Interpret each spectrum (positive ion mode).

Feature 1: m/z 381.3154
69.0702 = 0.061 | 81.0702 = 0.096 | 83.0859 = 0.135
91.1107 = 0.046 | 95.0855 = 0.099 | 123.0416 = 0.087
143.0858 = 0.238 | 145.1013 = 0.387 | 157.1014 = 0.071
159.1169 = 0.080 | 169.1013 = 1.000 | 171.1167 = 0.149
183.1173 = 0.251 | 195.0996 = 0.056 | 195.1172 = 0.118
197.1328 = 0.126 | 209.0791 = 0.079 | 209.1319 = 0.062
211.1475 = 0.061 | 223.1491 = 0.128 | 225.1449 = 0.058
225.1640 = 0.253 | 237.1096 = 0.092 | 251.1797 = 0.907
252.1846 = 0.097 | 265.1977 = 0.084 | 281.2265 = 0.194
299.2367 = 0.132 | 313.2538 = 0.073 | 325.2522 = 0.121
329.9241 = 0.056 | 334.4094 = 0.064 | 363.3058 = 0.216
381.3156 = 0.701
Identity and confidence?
The ion is C27H41O+. tR 337 s.

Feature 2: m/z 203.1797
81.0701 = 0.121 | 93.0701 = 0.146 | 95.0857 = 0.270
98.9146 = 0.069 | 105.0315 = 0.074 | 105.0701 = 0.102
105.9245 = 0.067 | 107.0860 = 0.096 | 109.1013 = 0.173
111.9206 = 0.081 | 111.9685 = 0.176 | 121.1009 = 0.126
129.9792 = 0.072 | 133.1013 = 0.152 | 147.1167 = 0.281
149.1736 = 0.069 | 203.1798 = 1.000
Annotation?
The ion is C15H23+. tR 340 s.

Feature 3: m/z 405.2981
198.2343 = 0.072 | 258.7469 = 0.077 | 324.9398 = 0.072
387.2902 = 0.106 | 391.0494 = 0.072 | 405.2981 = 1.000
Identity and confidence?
No confident match or formula. tR 342 s.

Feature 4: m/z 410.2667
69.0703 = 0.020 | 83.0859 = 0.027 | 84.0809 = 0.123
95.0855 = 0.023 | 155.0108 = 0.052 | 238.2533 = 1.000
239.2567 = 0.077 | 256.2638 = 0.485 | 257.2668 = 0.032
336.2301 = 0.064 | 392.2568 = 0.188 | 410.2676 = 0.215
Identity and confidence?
[M+H]+ of LPE O-14:1, C19H40NO6P. tR 344 s.

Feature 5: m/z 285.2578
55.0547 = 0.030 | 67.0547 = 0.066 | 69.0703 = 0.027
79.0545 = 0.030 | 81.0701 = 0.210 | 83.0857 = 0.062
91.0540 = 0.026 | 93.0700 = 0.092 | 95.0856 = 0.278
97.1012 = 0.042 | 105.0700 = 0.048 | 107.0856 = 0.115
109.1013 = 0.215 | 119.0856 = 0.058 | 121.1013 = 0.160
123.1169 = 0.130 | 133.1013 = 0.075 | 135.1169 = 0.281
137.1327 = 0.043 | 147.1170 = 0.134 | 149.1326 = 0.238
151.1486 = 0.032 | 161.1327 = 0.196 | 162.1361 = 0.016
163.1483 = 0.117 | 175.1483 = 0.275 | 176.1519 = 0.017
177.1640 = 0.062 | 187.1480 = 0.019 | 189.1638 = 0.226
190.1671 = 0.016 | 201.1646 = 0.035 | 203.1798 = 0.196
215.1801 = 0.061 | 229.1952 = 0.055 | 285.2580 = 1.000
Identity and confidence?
The ion is C21H33+. Class: Steroids and steroid derivatives. tR 345 s.
Candidates, with the chance of each: pregnanediol, CC(O)C1CCC2C3CCC4CC(O)CCC4(C)C3CCC12C as [M+H-2H2O]+, p=41%; 5alpha-pregnene-3beta-ol, C=CC1CCC2C3CCC4CC(O)CCC4(C)C3CCC12C as [M+H-H2O]+, p=4%; something else, p=55%

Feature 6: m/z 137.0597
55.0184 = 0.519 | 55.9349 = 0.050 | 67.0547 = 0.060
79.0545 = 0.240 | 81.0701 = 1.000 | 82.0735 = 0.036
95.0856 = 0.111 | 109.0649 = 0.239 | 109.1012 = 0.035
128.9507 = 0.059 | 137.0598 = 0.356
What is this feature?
The ion is C8H9O2+. tR 345 s.

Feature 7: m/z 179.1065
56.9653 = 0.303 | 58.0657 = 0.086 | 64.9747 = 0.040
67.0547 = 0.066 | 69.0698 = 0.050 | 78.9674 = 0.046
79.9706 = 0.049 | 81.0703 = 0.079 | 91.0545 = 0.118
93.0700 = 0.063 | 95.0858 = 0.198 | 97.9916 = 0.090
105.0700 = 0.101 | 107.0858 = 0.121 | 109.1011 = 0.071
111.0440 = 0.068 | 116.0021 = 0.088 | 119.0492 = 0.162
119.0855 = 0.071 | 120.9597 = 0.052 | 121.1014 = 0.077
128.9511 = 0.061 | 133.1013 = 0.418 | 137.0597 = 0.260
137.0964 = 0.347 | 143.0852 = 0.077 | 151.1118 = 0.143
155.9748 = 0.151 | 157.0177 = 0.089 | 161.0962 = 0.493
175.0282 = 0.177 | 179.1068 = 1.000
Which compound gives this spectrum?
The ion is C11H15O2+. tR 346 s.

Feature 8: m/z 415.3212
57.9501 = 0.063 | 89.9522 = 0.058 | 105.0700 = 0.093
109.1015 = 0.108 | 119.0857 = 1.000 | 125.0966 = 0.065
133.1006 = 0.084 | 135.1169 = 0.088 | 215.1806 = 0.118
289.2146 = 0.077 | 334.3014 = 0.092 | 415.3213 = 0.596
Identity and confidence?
The ion is C27H43O3+. tR 346 s.

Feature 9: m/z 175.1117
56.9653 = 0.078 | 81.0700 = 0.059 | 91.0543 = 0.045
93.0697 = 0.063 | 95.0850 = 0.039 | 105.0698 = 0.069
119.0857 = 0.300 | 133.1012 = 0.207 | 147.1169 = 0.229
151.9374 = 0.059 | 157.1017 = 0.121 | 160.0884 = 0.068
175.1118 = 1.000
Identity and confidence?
The ion is C12H15O+. tR 347 s.

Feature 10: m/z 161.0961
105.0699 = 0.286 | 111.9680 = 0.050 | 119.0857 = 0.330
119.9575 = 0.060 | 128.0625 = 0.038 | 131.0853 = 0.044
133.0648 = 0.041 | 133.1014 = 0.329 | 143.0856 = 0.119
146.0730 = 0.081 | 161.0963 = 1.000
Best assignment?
The ion is C11H13O+. Co-elutes with scan 7, which gives this ion as a fragment: possibly formed in the source. tR 347 s.

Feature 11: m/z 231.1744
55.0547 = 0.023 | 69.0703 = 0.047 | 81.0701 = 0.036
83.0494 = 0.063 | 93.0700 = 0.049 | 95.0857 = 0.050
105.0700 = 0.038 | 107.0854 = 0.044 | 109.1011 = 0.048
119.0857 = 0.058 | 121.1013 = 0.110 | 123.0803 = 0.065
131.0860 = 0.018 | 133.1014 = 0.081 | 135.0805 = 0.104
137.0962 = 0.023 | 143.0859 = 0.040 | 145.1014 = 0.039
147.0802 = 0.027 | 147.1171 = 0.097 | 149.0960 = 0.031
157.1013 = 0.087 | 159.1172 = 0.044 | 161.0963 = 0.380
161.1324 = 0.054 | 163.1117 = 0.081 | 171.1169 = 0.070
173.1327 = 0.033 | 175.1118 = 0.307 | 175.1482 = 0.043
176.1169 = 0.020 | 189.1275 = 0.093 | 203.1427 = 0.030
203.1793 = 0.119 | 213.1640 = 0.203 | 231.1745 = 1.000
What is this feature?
The ion is C16H23O+. tR 347 s.

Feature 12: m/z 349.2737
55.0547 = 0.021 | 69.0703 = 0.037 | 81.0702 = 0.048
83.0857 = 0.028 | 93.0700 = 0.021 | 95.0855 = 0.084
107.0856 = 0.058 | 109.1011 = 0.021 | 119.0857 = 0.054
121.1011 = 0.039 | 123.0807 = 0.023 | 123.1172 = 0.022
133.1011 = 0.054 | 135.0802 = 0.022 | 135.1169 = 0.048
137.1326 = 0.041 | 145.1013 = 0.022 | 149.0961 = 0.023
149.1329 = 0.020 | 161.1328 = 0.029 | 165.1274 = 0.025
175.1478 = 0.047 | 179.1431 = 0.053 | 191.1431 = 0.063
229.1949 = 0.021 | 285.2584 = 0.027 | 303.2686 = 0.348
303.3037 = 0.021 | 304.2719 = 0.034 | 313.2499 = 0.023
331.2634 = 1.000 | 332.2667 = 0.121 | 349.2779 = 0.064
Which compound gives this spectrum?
The ion is C22H37O3+. tR 356 s.
Candidates for C22H36O3 [M+H]+, with the chance of each: CC=Cc1oc(CCCCCCCCCCCCC(=O)O)c(C)c1C (in silico), p=6%; CCCC=Cc1oc(CCCCCCCCCCC(=O)O)c(C)c1C, p=6%; something else, p=88%

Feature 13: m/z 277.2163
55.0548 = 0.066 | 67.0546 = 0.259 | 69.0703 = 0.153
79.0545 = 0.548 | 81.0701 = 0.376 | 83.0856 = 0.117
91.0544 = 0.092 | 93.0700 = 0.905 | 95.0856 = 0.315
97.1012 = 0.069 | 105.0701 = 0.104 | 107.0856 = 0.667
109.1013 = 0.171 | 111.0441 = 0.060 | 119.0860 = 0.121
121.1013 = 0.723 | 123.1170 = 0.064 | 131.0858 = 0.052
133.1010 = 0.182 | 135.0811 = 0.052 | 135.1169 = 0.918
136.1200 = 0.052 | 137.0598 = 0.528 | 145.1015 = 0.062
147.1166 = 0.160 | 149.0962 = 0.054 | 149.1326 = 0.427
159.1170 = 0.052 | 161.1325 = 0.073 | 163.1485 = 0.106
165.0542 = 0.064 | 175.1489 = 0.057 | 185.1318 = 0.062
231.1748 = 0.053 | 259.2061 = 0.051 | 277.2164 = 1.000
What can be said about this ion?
The ion is C18H29O2+. tR 356 s.

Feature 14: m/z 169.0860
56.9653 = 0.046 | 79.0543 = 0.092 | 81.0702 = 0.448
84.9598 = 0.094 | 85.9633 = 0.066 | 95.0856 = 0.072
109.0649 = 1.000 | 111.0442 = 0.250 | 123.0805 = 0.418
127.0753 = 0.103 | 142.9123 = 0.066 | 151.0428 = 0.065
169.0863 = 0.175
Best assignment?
Ion C9H13O3+, likely [M+H]+ of C9H12O3; structure open. tR 358 s.
Candidates for C9H12O3 [M+H]+, with the chance of each: 3-methyl-2-(3-oxobutyl)-2H-furan-5-one, CC(=O)CCC1OC(=O)C=C1C, p=18%; 3,5-dimethyl-5-(2-oxopropyl)furan-2-one, CC(=O)CC1(C)C=C(C)C(=O)O1, p=14%; CC(=O)CCC1=C(C)COC1=O (in silico), p=7%; CC(=O)CC1OC(=O)C(C)=C1C (in silico), p=3%; something else, p=58%

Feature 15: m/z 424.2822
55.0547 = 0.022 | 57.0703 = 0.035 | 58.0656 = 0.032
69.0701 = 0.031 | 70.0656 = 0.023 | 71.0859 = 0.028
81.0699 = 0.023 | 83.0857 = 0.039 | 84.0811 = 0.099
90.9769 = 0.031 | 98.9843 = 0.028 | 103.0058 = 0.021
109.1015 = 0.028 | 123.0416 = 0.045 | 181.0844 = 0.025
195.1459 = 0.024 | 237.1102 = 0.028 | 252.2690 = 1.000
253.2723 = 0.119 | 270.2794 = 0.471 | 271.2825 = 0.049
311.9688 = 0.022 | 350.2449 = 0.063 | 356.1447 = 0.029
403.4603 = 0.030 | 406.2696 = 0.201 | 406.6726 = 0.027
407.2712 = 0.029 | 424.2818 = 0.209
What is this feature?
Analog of LPE O-16:1; mass difference -14.0157, -CH2. Formula C20H42NO6P, [M+H]+. Suggests one CH2 fewer (demethylated form or lower homolog). The formula is firmer than the structure. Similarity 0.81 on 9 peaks. tR 359 s.

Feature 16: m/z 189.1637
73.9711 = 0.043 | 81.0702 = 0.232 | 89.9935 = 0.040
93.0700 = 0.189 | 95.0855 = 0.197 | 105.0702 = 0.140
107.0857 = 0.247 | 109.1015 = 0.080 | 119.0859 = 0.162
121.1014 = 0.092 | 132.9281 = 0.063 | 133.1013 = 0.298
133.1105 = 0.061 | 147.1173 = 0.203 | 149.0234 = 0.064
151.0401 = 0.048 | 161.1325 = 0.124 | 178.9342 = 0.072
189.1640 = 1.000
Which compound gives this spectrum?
The ion is C14H21+. tR 359 s.

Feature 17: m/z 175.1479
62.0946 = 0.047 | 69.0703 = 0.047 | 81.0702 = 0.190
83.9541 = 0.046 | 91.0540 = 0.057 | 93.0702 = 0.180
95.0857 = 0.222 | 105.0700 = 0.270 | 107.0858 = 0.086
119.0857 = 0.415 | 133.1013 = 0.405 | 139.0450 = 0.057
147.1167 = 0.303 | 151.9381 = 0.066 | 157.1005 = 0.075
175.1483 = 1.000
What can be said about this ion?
The ion is C13H19+. tR 360 s.
Candidates for C13H20O [M+H-H2O]+, with the chance of each: 2,5,5-trimethyl-1,3,6,7-tetrahydronaphthalen-2-ol, CC1(O)CC=C2C(=CCCC2(C)C)C1, p=12%; CC1=CC2=CC(O)CC(C)(C)C2CC1 (in silico), p=3%; something else, p=85%

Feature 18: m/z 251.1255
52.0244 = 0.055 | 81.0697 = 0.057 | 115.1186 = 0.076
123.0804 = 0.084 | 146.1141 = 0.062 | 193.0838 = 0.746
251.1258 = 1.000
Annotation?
The ion is C12H20NaO4+. tR 365 s.

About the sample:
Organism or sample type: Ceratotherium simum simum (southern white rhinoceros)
MS platform: Q Exactive
Sample metadata: health: healthy; material: feces; method: C18 reverse phase, positive ESI, Q Exactive; extract: methanol-water (1:1); sex: female
Data set: SD Zoo - Rhino fecal samples 2019
Accession: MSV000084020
